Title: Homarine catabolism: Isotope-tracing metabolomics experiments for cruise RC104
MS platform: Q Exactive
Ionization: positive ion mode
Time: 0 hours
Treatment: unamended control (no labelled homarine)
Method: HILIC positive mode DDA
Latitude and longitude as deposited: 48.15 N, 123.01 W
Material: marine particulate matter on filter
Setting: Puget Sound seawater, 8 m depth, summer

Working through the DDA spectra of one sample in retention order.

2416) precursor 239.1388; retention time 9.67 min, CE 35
≤ 15 %: 56.0502 [C3H6N+] / 89.0602 / 110.0602 [C6H8NO+] / 121.1015 / 124.1124 / 133.1011 / 136.1119 / 137.9981 / 148.1120 [C10H14N+ (C2H5NO3 lost)] / 149.0960 / 150.1272 / 164.1072 [C10H14NO+ (C2H5NO2 lost)] / 165.1387 [C10H17N2+ (C2H2O3 lost)] / 166.1228 [C10H16NO+ (C2H3NO2 lost)] / 176.1070 [C11H14NO+ (CH5NO2 lost)] / 194.1175 [C11H16NO2+ (CH3NO lost)] / 211.0000 / 212.1282 [C11H18NO3+ (HCN lost)] / 216.0054 / 234.0161
> 15 %: 192.9895 / 193.1337 [C11H17N2O+ (CH2O2 lost)] / 221.1284 [C12H17N2O2+ (H2O lost)] / 239.1389 [precursor]
Which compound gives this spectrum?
Ion formula C12H19N2O3+; adduct and structure open. Confidence 0.97.

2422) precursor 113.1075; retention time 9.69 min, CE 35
≤ 15 %: 56.0502 [C3H6N+ (C3H7N lost)] / 58.0659 [C3H8N+ (C3H5N lost)] / 72.0815 [C4H10N+ (C2H3N lost)] / 79.0548 / 81.0579 / 94.0656
> 15 %: 70.0658 [C4H8N+ (C2H5N lost)] / 96.0812 [C6H10N+ (NH3 lost)] / 113.1076 [precursor]
What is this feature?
Ion C6H13N2+, likely [M+H]+ of C6H12N2; structure open. Confidence 0.96.

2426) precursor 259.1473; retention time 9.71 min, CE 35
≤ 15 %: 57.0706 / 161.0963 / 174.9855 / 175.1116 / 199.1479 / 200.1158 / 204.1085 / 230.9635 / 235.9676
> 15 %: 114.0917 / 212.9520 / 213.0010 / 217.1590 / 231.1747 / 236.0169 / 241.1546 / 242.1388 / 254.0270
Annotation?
Unknown.

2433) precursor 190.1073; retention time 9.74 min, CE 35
≤ 15 %: 70.0658 / 149.0232 / 172.0968
> 15 %: 98.0605 [C5H8NO+ (C3H8O3 lost)] / 116.0709 [C5H10NO2+ (C3H6O2 lost)] / 190.1074 [precursor]
Best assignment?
Ion formula C8H16NO4+; adduct and structure open. Class: Carboxylic acids and derivatives. Confidence 1.00.

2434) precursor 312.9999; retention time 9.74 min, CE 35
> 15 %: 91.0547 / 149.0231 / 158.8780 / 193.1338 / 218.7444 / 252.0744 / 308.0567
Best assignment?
Not annotated.

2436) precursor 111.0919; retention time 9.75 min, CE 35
≤ 15 %: 94.0656 [C6H8N+ (NH3 lost)] / 96.0687
> 15 %: 70.0659 [C4H8N+ (C2H3N lost)] / 111.0920 [precursor]
Which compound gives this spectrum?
Ion formula C6H11N2+; adduct and structure open. Confidence 0.99.

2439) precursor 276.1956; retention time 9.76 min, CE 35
≤ 15 %: 57.0707 [C4H9+] / 161.0962 [C11H13O+] / 163.1118 / 177.1274 [C12H17O+ (C5H9NO lost)] / 178.1228 [C11H16NO+ (C6H10O lost)] / 203.1068 [C13H15O2+ (C4H11N lost)] / 215.0857 / 217.1588 [C15H21O+ (C2H5NO lost)] / 220.1331 [C13H18NO2+ (C4H8 lost)] / 233.1900 [C16H25O+ (HNCO lost)] / 259.1694
> 15 %: 234.1852 [C15H24NO+ (C2H2O lost)] / 276.1958 [precursor]
What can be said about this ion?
Ion formula C17H26NO2+; adduct and structure open. Confidence 0.93.
Structure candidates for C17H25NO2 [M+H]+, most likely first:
CC(C)(C)c1cc(C2CC(=O)N2)cc(C(C)(C)C)c1O (in silico) (0.10)
3-(3,5-ditert-butyl-2-hydroxyphenyl)prop-2-enamide, CC(C)(C)c1cc(C=CC(N)=O)c(O)c(C(C)(C)C)c1 (0.03)
not listed (0.87)

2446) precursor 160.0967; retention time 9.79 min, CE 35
≤ 15 %: 53.0393 [C4H5+] / 72.0815 [C4H10N+ (C3H4O3 lost)] / 76.9285 / 88.0762 [C4H10NO+ (C3H4O2 lost)] / 95.0496 [C6H7O+ (CH7NO2 lost)] / 96.0812 [C6H10N+ (CH2O2 + H2O lost)] / 100.0761 [C5H10NO+ (C2H4O2 lost)] / 105.0452 / 114.0917 [C6H12NO+ (CH2O2 lost)] / 118.8806 / 118.9917 / 137.0019 / 137.9985 / 142.0862 [C7H12NO2+ (H2O lost)] / 142.9964 / 154.9622 / 155.0128
> 15 %: 160.0968 [precursor]
Which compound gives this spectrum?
Ion formula C7H14NO3+; adduct and structure open. Confidence 0.99.

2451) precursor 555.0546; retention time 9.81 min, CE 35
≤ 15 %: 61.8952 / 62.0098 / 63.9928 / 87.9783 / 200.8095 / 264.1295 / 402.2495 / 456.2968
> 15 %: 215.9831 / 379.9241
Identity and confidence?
No annotation.

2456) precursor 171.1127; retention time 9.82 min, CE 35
≤ 15 %: 72.0451 [C3H6NO+ (C5H9NO lost)] / 83.0861 / 89.0715 [C3H9N2O+ (C5H6O lost)] / 108.0811 [C7H10N+ (CH5NO2 lost)] / 154.0863 [C8H12NO2+ (NH3 lost)]
> 15 %: 125.1075 [C7H13N2+ (CH2O2 lost)] / 171.1127 [precursor]
Best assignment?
Ion C8H15N2O2+, likely [M+H]+ of C8H14N2O2; structure open. Class: Carboxylic acids and derivatives. Confidence 0.85.

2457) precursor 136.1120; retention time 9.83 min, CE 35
≤ 15 %: 63.0271 / 64.0303 [C5H4+•] / 67.0549 [C5H7+ (C4H7N lost)] / 73.0290 / 74.0324 / 91.0549 [C7H7+ (C2H7N lost)] / 121.0889 [C8H11N+•]
> 15 %: 136.1121 [precursor]
Which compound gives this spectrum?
Ion formula C9H14N+; adduct and structure open. Confidence 0.98.

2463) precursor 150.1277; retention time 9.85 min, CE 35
≤ 15 %: 121.0887 [C8H11N+•] / 122.0320 / 135.1044 [C9H13N+•]
> 15 %: 150.1277 [precursor]
What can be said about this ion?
Ion formula C10H16N+; adduct and structure open. Confidence 1.00.

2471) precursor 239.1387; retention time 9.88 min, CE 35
≤ 15 %: 56.0502 [C3H6N+] / 84.0815 / 89.0601 / 95.0860 / 100.0398 / 110.0603 / 117.9906 / 119.9878 / 124.1122 / 133.0858 / 136.0011 / 136.1125 / 137.9980 / 148.1121 [C10H14N+ (C2H5NO3 lost)] / 149.0963 / 164.1071 [C10H14NO+ (C2H5NO2 lost)] / 165.0552 / 165.1386 [C10H17N2+ (C2H2O3 lost)] / 166.1227 [C10H16NO+ (C2H3NO2 lost)] / 176.1068 [C11H14NO+ (CH5NO2 lost)] / 177.0764 / 192.9893 / 194.1179 [C11H16NO2+ (CH3NO lost)] / 210.9997 / 212.1282 [C11H18NO3+ (HCN lost)] / 216.0058
> 15 %: 193.1337 [C11H17N2O+ (CH2O2 lost)] / 221.1285 [C12H17N2O2+ (H2O lost)] / 239.1389 [precursor]
Identity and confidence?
Ion formula C12H19N2O3+; adduct and structure open. Confidence 0.97.

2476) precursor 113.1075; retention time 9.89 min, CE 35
≤ 15 %: 56.0503 [C3H6N+ (C3H7N lost)] / 58.0659 [C3H8N+ (C3H5N lost)] / 72.0815 [C4H10N+ (C2H3N lost)] / 79.0548
> 15 %: 70.0658 [C4H8N+ (C2H5N lost)] / 96.0812 [C6H10N+ (NH3 lost)] / 113.1076 [precursor]
Best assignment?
Ion C6H13N2+, likely [M+H]+ of C6H12N2; structure open. Confidence 0.96.

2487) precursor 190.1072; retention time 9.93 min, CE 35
≤ 15 %: 60.0815 / 70.0658 [C4H8N+] / 85.0654 / 144.1384 / 149.0232 / 154.0864 / 172.0966
> 15 %: 98.0605 [C5H8NO+ (C3H8O3 lost)] / 116.0708 [C5H10NO2+ (C3H6O2 lost)] / 190.1074 [precursor]
What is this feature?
Ion formula C8H16NO4+; adduct and structure open. Class: Carboxylic acids and derivatives. Confidence 1.00.

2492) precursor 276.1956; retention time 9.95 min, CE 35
≤ 15 %: 57.0707 [C4H9+] / 136.0010 / 161.0961 [C11H13O+] / 163.1118 / 177.1274 [C12H17O+ (C5H9NO lost)] / 178.1223 / 203.1069 / 217.1587 [C15H21O+ (C2H5NO lost)] / 220.1331 [C13H18NO2+ (C4H8 lost)] / 231.1745 / 233.1898 [C16H25O+ (HNCO lost)] / 259.1692 [C17H23O2+ (NH3 lost)]
> 15 %: 234.1851 [C15H24NO+ (C2H2O lost)] / 276.1957 [precursor]
Identity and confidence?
Ion formula C17H26NO2+; adduct and structure open. Confidence 0.93.
Structure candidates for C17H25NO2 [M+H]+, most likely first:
CC(C)(C)c1cc(C2CC(=O)N2)cc(C(C)(C)C)c1O (in silico) (0.10)
3-(3,5-ditert-butyl-2-hydroxyphenyl)prop-2-enamide, CC(C)(C)c1cc(C=CC(N)=O)c(O)c(C(C)(C)C)c1 (0.03)
not listed (0.87)

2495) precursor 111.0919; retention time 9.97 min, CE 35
≤ 15 %: 94.0657 / 96.0688
> 15 %: 70.0658 [C4H8N+ (C2H3N lost)] / 111.0920 [precursor]
Identity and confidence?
Ion formula C6H11N2+; adduct and structure open. Confidence 0.99.

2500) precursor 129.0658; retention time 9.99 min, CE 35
≤ 15 %: 59.0611 [C2H7N2+ (C3H2O2 lost)] / 88.0398 [C3H6NO2+ (C2H3N lost)] / 101.0713 [C4H9N2O+ (CO lost)]
> 15 %: 83.0610 [C4H7N2+ (CH2O2 lost)] / 100.0397 [C4H6NO2+ (CH3N lost)] / 129.0659 [precursor]
Identity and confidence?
Ion C5H9N2O2+, likely [M+H]+ of C5H8N2O2; structure open. Class: Carboxylic acids and derivatives. Confidence 0.85.
Structure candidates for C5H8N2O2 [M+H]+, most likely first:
1,2,5,6-tetrahydropyrimidine-6-carboxylic acid, O=C(O)C1CC=NCN1 (0.10)
1,2,3,6-tetrahydropyrazine-2-carboxylic acid, O=C(O)C1CN=CCN1 (0.08)
not listed (0.82)
